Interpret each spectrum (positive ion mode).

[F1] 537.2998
167.1035	1
195.0981	1
239.0875	2
259.1653	2
303.1551	1
303.1905	9	C17H28NaO3+
309.1288	4	C14H22NaO6+
321.1652	2
321.2009	8	C17H30NaO4+
385.2687	3	C23H38NaO3+
393.1859	7	C19H30NaO7+
411.1958	2
429.2585	14	C24H38NaO5+
433.2164	2
447.2687	4	C24H40NaO6+ (C3H6O3 lost)
501.2792	2
519.2896	58	C27H44NaO8+ (H2O lost)
537.2984	100	C27H46NaO9+ precursor
Annotation: C27H46NaO9+; most likely C27H46O9 as [M+Na]+. No structure assigned. RT = 564 s

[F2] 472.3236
81.0695	8	C6H9+
83.0851	8	C6H11+
89.0592	39
121.0639	9	C8H9O+
123.1160	100	C9H15+
133.0638	5	C9H9O+
133.0850	30
141.1264	63	C9H17O+
147.0794	6	C10H11O+
161.0952	5	C11H13O+
165.0901	6	C10H13O2+
173.0951	8	C12H13O+
187.1105	9	C13H15O+
243.1728	13	C17H23O+
287.1989	10
315.1781	12	C16H27O6+
437.2870	25	C25H41O6+ (H2O + NH3 lost)
455.2978	7	C25H43O7+ (NH3 lost)
Annotation: C25H46NO7+; most likely C25H42O7 as [M+NH4]+. No structure assigned. RT = 541 s

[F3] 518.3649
83.0851	17	C6H11+
87.0435	23	C4H7O2+
89.0591	100
121.0639	25	C8H9O+
131.0694	13	C6H11O3+
133.0639	24	C9H9O+
133.0850	67
147.0794	35	C10H11O+
161.0950	24	C11H13O+
165.0899	13	C10H13O2+
175.1102	14	C12H15O+
177.1111	17
205.1209	12	C13H17O2+
245.1884	17	C17H25O+
289.2143	29
359.2042	18	C18H31O7+
399.2352	15
483.3284	17	C27H47O7+ (H2O + NH3 lost)
Annotation: C27H52NO8+; most likely C27H48O8 as [M+NH4]+. No structure assigned. RT = 534 s

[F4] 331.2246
93.0693	16	C7H9+
98.9835	35
119.0847	27	C9H11+
133.1003	18	C10H13+
145.1002	19	C11H13+
157.1002	24	C12H13+
159.1158	17	C12H15+
161.0950	23	C11H13O+
163.1106	19	C11H15O+
171.1156	17	C13H15+
173.0950	17	C12H13O+
185.1313	18	C14H17+
197.1311	21	C15H17+
215.1417	33	C15H19O+
263.1777	17	C20H23+ (CH8O3 lost)
281.1881	48	C20H25O+ (CH6O2 lost)
299.1985	100	C20H27O2+ (CH4O lost)
331.2246	40	C21H31O3+ precursor
Annotation: Composition C21H31O3+; not identified further. RT = 553 s

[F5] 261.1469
95.0849	33	C7H11+
131.0847	22	C10H11+
145.0639	17	C10H9O+
145.1002	8	C11H13+
159.0795	37	C11H11O+
159.1156	8	C12H15+
173.0951	12	C12H13O+ (C4H8O2 lost)
173.1312	13	C13H17+ (C3H4O3 lost)
179.0693	12	C10H11O3+ (C6H10 lost)
186.1026	7
187.1105	9	C13H15O+ (C3H6O2 lost)
189.1261	8	C13H17O+ (C3H4O2 lost)
201.1261	100	C14H17O+ (C2H4O2 lost)
219.1009	7	C13H15O3+ (C3H6 lost)
219.1364	12	C14H19O2+ (C2H2O lost)
229.1207	12	C15H17O2+ (CH4O lost)
243.1366	7	C16H19O2+ (H2O lost)
261.1474	69	C16H21O3+ precursor
Annotation: Composition C16H21O3+; not identified further. RT = 546 s

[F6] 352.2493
81.0695	15	C6H9+
83.0851	7	C6H11+
85.1008	2
95.0849	18	C7H11+
97.1006	6	C7H13+
105.9951	12	C2H4NO2S+
109.1005	15	C8H13+
123.1160	6	C9H15+
124.0055	75	C2H6NO3S+
137.1315	2
185.1523	2
238.2513	2
252.2671	14	C17H34N+ (H4O4S lost)
334.2390	100	C17H36NO3S+ (H2O lost)
352.2498	26	C17H38NO4S+ precursor
Annotation: C17H38NO4S+; most likely C17H37NO4S as [M+H]+. No structure assigned. Likely class: Organic sulfonic acids and derivatives. RT = 572 s.
Chance of each structure for C17H37NO4S [M+H]+: Capnine, CC(C)CCCCCCCCCCCC(O)C(N)CS(=O)(=O)O, p=30% | CCCCCCCCCCCCCCC(O)C(N)CS(=O)(=O)O (in silico), p=8% | other, p=62%

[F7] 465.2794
126.0278	1
167.1004	1
195.0615	1
195.0949	2
237.1080	2	C11H18NaO4+
259.1653	1
303.1911	8	C17H28NaO3+
321.1628	7
321.1996	14
322.2355	4
339.1761	2	C16H28NaO6+
340.2469	1
359.2537	3	C21H36NaO3+
361.1970	2	C19H30NaO5+
377.2650	1
429.2622	1
447.2688	36	C24H40NaO6+ (H2O lost)
465.2796	100	C24H42NaO7+ precursor
Annotation: C24H42NaO7+; most likely C24H42O7 as [M+Na]+. No structure assigned. RT = 562 s

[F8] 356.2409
83.0851	18	C6H11+
97.1005	41	C7H13+
103.0383	14	C4H7O3+
107.0484	17	C7H7O+
121.0640	38	C8H9O+
125.0952	35	C8H13O+
135.0795	7	C9H11O+
149.0951	7	C10H13O+
151.0744	7	C9H11O2+
157.1213	100	C9H17O2+
157.1572	10	C10H21O+
183.1003	15	C10H15O3+
209.0795	7
223.0951	18
237.1106	6
251.1260	9
307.1883	16	C18H27O4+ (CH7NO lost)
321.2041	14	C19H29O4+ (H2O + NH3 lost)
Annotation: C19H34NO5+; most likely C19H30O5 as [M+NH4]+. No structure assigned. RT = 558 s

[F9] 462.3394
81.0696	2
86.0960	3
104.1063	100	C5H14NO+
132.1010	18	C6H14NO2+
295.1892	4
462.3396	89	C24H48NO7+ precursor
Annotation: Composition C24H48NO7+; not identified further. RT = 556 s

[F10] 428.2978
89.0592	76
121.0639	15	C8H9O+
123.1160	34	C9H15+
133.0639	12	C9H9O+
133.0850	40
135.0797	12	C9H11O+
141.1264	100	C9H17O+
147.0795	23	C10H11O+
165.0900	11	C10H13O2+
175.1106	22	C12H15O+
177.1110	17
191.1053	14	C12H15O2+
305.2091	16
311.1836	25	C17H27O5+
325.1994	15	C18H29O5+
339.2142	14	C19H31O5+ (C4H11NO lost)
393.2616	11	C23H37O5+ (H2O + NH3 lost)
411.2716	36	C23H39O6+ (NH3 lost)
Annotation: C23H42NO6+; most likely C23H38O6 as [M+NH4]+. No structure assigned. RT = 559 s

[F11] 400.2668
83.0851	18	C6H11+
89.0591	10
93.0693	3
97.1005	42	C7H13+
103.0383	4	C4H7O3+
107.0848	2
121.0640	24	C8H9O+
125.0952	36	C8H13O+
133.0850	8
143.1057	5	C8H15O2+
147.0793	4
157.1213	100	C9H17O2+
165.0899	15	C10H13O2+
209.1158	9	C12H17O3+
227.1262	29	C12H19O4+
351.2144	18	C20H31O5+ (CH7NO lost)
383.2391	3
Annotation: C21H38NO6+; most likely C21H34O6 as [M+NH4]+. No structure assigned. RT = 561 s

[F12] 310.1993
109.1005	33	C8H13+
127.1108	100	C8H15O+
215.1417	3
275.1623	11	C17H23O3+ (H2O + NH3 lost)
293.1727	4
Annotation: Composition C17H28NO4+; not identified further. RT = 572 s

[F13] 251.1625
98.9835	36
107.0848	27	C8H11+
109.1004	16	C8H13+
121.1003	14	C9H13+
131.0846	15	C10H11+
135.0795	58	C9H11O+
149.0952	18	C10H13O+
149.1315	15	C11H17+
159.1158	35	C12H15+ (C3H8O3 lost)
163.1107	25	C11H15O+ (C4H8O2 lost)
163.1470	20	C12H19+ (C3H4O3 lost)
173.1313	40	C13H17+ (C2H6O3 lost)
177.1262	21	C12H17O+ (C3H6O2 lost)
191.1417	87	C13H19O+ (C2H4O2 lost)
201.1260	22	C14H17O+ (CH6O2 lost)
219.1366	78	C14H19O2+ (CH4O lost)
233.1521	21	C15H21O2+ (H2O lost)
251.1626	100	C15H23O3+ precursor
Annotation: C15H23O3+; most likely C15H22O3 as [M+H]+. No structure assigned. RT = 547 s

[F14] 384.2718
81.0695	6	C6H9+
83.0851	8	C6H11+
89.0592	14
115.0746	4	C6H11O2+
121.0639	8	C8H9O+
123.1160	82	C9H15+
133.0851	11
141.1264	100	C9H17O+
161.0954	4
165.0899	5	C10H13O2+
173.0950	3
187.1105	6	C13H15O+
227.1262	9	C12H19O4+
243.1728	6
281.1729	11	C16H25O4+
287.1988	4
349.2352	53	C21H33O4+ (H2O + NH3 lost)
367.2461	6	C21H35O5+ (NH3 lost)
Annotation: Composition C21H38NO5+; not identified further. RT = 539 s

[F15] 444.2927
87.0435	31	C4H7O2+
89.0592	56	C4H9O2+
96.0801	29
121.0640	17	C8H9O+
133.0639	16	C9H9O+
133.0850	23	C6H13O3+
147.0795	31	C10H11O+
149.0951	10	C10H13O+
161.0950	10	C11H13O+
165.0899	12	C10H13O2+
175.1104	13	C12H15O+
177.1109	10	C8H17O4+
231.1727	14	C16H23O+
271.1523	15	C14H23O5+
275.1989	13
381.2612	30	C22H37O5+ (CH5NO2 lost)
409.2547	100	C23H37O6+ (H2O + NH3 lost)
426.2011	13
Annotation: Composition C23H42NO7+; not identified further. RT = 552 s

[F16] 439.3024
83.0851	46	C6H11+
87.0436	16	C4H7O2+
89.0592	100
119.0849	10	C9H11+
121.0640	30	C8H9O+
125.1317	32	C9H17+
133.0640	31	C9H9O+
133.0851	51
147.0796	42	C10H11O+
149.0953	12	C10H13O+
161.0951	15	C11H13O+
165.0900	12	C10H13O2+
175.1107	23	C12H15O+
191.1055	9	C12H15O2+
245.1887	28	C17H25O+
289.2147	19	C19H29O2+
298.2441	15
315.1784	11	C16H27O6+
Annotation: C25H43O6+; most likely C25H42O6 as [M+H]+. No structure assigned. RT = 555 s

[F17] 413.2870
83.0851	68	C6H11+
87.0435	20	C4H7O2+
89.0592	98
93.0693	15	C7H9+
111.0797	14	C7H11O+
121.0640	100	C8H9O+
125.1316	18	C9H17+
133.0639	34	C9H9O+
133.0850	38
143.1057	37	C8H15O2+
143.1421	16	C9H19O+
147.0430	15	C9H7O2+
147.0794	30	C10H11O+
161.0950	16	C11H13O+
165.0899	44	C10H13O2+
271.1522	40	C14H23O5+
289.2143	13
381.2249	12
Annotation: C23H41O6+; most likely C23H40O6 as [M+H]+. No structure assigned. RT = 532 s

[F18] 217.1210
79.0538	8	C6H7+
91.0537	10	C7H7+
93.0693	11	C7H9+
105.0692	18	C8H9+
107.0849	9	C8H11+
117.0691	9	C9H9+
119.0849	11	C9H11+ (C5H6O2 lost)
129.0689	28	C10H9+ (C4H8O2 lost)
131.0846	23	C10H11+ (C4H6O2 lost)
143.0846	48	C11H11+ (C3H6O2 lost)
145.1002	14	C11H13+ (C3H4O2 lost)
156.0924	11	C12H12+•
157.1002	18	C12H13+ (C2H4O2 lost)
171.1156	100	C13H15+ (CH2O2 lost)
173.1313	16	C13H17+ (CO2 lost)
189.1259	13	C13H17O+ (CO lost)
199.1104	26	C14H15O+ (H2O lost)
217.1208	80	C14H17O2+ precursor
Annotation: Composition C14H17O2+; not identified further. RT = 557 s

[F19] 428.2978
81.0695	5	C6H9+
83.0851	6	C6H11+
89.0592	15
121.0640	7	C8H9O+
123.1160	61	C9H15+
133.0850	7
141.1264	100	C9H17O+
147.0794	3
165.0900	4	C10H13O2+
173.0951	3
187.1104	5	C13H15O+
217.1572	3
243.1728	7
271.1523	7	C14H23O5+
287.1987	6
305.2089	5
393.2612	24	C23H37O5+ (H2O + NH3 lost)
411.2715	6	C23H39O6+ (NH3 lost)
Annotation: C23H42NO6+; most likely C23H38O6 as [M+NH4]+. No structure assigned. RT = 536 s

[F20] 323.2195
81.0695	9	C6H9+
83.0851	9	C6H11+
89.0591	3
95.0849	3
121.0639	5	C8H9O+
123.1160	100	C9H15+
141.1264	90	C9H17O+
147.0793	2
161.0950	7	C11H13O+
173.0948	2
175.1105	3
183.1003	3
187.1105	5
217.1573	5	C15H21O+
243.1724	2
249.1467	3
305.2090	31	C19H29O3+ (H2O lost)
Annotation: Composition C19H31O4+; not identified further. Likely class: Phenol ethers. RT = 534 s

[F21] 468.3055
86.0959	19	C5H12N+
104.1063	84	C5H14NO+
124.9990	7	C2H6O4P+
184.0721	100	C5H15NO4P+
285.2405	4
450.2950	8	C22H45NO6P+ (H2O lost)
468.3055	20	C22H47NO7P+ precursor
Annotation: LPC 14:0, C22H46NO7P, [M+H]+; lysophosphatidylcholine by its class-specific fragments. RT = 566 s

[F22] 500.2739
79.0539	31	C6H7+
81.0696	32	C6H9+
91.0537	35	C7H7+
93.0693	36	C7H9+
95.0850	38	C7H11+
105.0693	23	C8H9+
107.0849	24	C8H11+
109.1006	39	C8H13+
117.0690	20	C9H9+
119.0848	32	C9H11+
121.0641	19	C8H9O+
121.1005	19	C9H13+
131.0847	33	C10H11+
133.1002	18	C10H13+
137.0953	24	C9H13O+
145.1001	20	C11H13+
169.1212	22	C10H17O2+
359.2561	100	C23H35O3+
Annotation: lysophosphatidylethanolamine; LPE 20:5; C25H42NO7P; [M+H]+. RT = 573 s

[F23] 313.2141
81.0695	15	C6H9+
93.0693	14	C7H9+
129.0690	25	C10H9+
131.0847	13	C10H11+
143.0846	35	C11H11+
145.1002	18	C11H13+
157.1003	100	C12H13+
159.1159	26	C12H15+
169.1001	14	C13H13+
171.1158	23	C13H15+
172.1235	14	C13H16+•
183.1157	23	C14H15+
185.1313	45	C14H17+
197.1313	22	C15H17+
199.1468	20	C15H19+
263.1784	19	C20H23+ (CH6O2 lost)
281.1883	24	C20H25O+ (CH4O lost)
313.2143	51	C21H29O2+ precursor
Annotation: Composition C21H29O2+; not identified further. RT = 553 s

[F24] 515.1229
81.0695	5	C6H9+
93.0693	8	C7H9+
97.0642	6	C6H9O+
101.0591	13	C5H9O2+
105.0692	6	C8H9+
107.0849	6	C8H11+
109.1005	10	C8H13+
119.0847	7	C9H11+
129.0538	7	C6H9O3+
133.1002	5	C10H13+
135.0795	5	C9H11O+
145.1003	6	C11H13+
157.1004	6
159.1158	6	C12H15+
183.1156	7	C14H15+
185.1313	11	C14H17+
387.2119	100
515.1232	86	C21H31BrF3O6+ precursor
Annotation: Ion C21H31BrF3O6+; neutral C21H30BrF3O6, RDBE 5; structure open. RT = 567 s

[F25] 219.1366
91.0536	4
105.0692	6	C8H9+
107.0848	4	C8H11+
117.0690	4
119.0848	10	C9H11+
121.1004	4	C9H13+ (C5H6O2 lost)
131.0847	24	C10H11+ (C4H8O2 lost)
133.1002	5	C10H13+ (C4H6O2 lost)
145.1003	30	C11H13+ (C3H6O2 lost)
147.1160	5	C11H15+ (C3H4O2 lost)
158.1080	5
159.0795	4	C11H11O+ (C3H8O lost)
159.1159	7	C12H15+ (C2H4O2 lost)
173.1314	100	C13H17+ (CH2O2 lost)
177.0897	4
191.1418	18	C13H19O+ (CO lost)
201.1261	6	C14H17O+ (H2O lost)
219.1367	83	C14H19O2+ precursor
Annotation: Composition C14H19O2+; not identified further. RT = 563 s

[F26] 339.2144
83.0851	31	C6H11+
97.1006	66	C7H13+
103.0383	13	C4H7O3+
105.0692	6	C8H9+
107.0484	14	C7H7O+
121.0640	31	C8H9O+
125.0953	50	C8H13O+
133.0639	26	C9H9O+
135.0795	7	C9H11O+
143.1058	8	C8H15O2+
147.0795	23	C10H11O+
157.1213	100	C9H17O2+
163.0744	7	C10H11O2+
183.1005	10	C10H15O3+
201.0898	6
209.0796	7	C11H13O4+
223.0950	8	C12H15O4+
307.1884	14	C18H27O4+ (CH4O lost)
Annotation: Composition C19H31O5+; not identified further. RT = 560 s

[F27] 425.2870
81.0694	12	C6H9+
83.0486	10	C5H7O+
93.0692	11	C7H9+
95.0484	32	C6H7O+
95.0848	8	C7H11+
107.0847	8	C8H11+
109.0640	9	C7H9O+
109.1004	100	C8H13+
121.1003	9	C9H13+
123.1159	10	C9H15+
135.1158	8	C10H15+
137.0587	6	C8H9O2+
151.1106	9	C10H15O+
155.0691	31	C8H11O3+
159.1157	10	C12H15+
177.1261	5	C12H17O+
193.1573	14	C13H21O+
205.1209	5	C13H17O2+
Annotation: Composition C24H41O6+; not identified further. RT = 562 s

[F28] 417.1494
81.0695	3	C6H9+
93.0696	3	C7H9+
95.0849	4	C7H11+
97.0643	4	C6H9O+
107.0849	3	C8H11+
109.0641	3	C7H9O+
109.1008	3	C8H13+
117.0539	5	C5H9O3+
119.0848	3	C9H11+
121.1004	3	C9H13+
129.0902	14	C7H13O2+
133.1003	3	C10H13+
141.0516	4	C5H10NaO3+
151.0742	2	C9H11O2+
289.0666	30	C13H14NaO6+
303.0815	4	C14H16NaO6+
317.0974	3	C15H18NaO6+
417.1469	100	C20H26NaO8+ precursor
Annotation: C20H26NaO8+; most likely C20H26O8 as [M+Na]+. No structure assigned. RT = 555 s

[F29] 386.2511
83.0851	31	C6H11+
87.0435	15	C4H7O2+
89.0591	81	C4H9O2+
111.0796	23	C7H11O+
121.0639	46	C8H9O+
133.0639	31	C9H9O+
133.0850	100	C6H13O3+
135.0794	13	C9H11O+
143.1057	48	C8H15O2+
143.1421	13	C9H19O+
147.0794	16	C10H11O+
165.0899	20	C10H13O2+
227.1262	27	C12H19O4+
239.1261	29	C13H19O4+
253.1418	66	C14H21O4+
289.2142	20	C19H29O2+ (CH7NO4 lost)
337.1986	30	C19H29O5+ (CH7NO lost)
351.2505	18
Annotation: C20H36NO6+; most likely C20H32O6 as [M+NH4]+. No structure assigned. RT = 538 s

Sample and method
Source given for the study: environmental samples
Instrument: Q Exactive
Preparation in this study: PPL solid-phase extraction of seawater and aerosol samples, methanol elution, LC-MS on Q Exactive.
Material: seawater dissolved organic matter
Extract: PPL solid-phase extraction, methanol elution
Time: bloom 3
Dataset: IIN - MART2018 Sea Spray Aerosol
